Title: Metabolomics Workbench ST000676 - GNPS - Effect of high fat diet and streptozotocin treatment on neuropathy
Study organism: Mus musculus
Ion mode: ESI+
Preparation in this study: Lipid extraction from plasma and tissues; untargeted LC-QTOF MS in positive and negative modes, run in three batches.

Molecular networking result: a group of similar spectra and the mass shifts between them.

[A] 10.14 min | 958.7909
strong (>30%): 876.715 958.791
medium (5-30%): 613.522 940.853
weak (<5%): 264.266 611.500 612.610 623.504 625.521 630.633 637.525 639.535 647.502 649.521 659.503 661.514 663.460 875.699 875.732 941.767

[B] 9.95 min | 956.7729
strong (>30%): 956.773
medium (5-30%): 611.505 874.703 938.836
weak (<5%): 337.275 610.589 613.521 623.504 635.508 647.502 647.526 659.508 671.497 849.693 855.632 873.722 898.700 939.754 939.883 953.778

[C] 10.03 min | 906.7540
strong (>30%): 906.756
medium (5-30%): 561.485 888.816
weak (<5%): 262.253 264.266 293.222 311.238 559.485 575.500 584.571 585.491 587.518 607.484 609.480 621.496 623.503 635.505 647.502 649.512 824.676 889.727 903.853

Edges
B - C: 50.019 (+C4H2)
A - B: 2.018 (+H2)

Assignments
C: Lipid: TG 55:8 (C58H96O6, [M+NH4]+).
B: Composition C62H102NO6+; not identified further. Class: Glycerolipids.
A: The ion is best explained as C62H104NO6+.
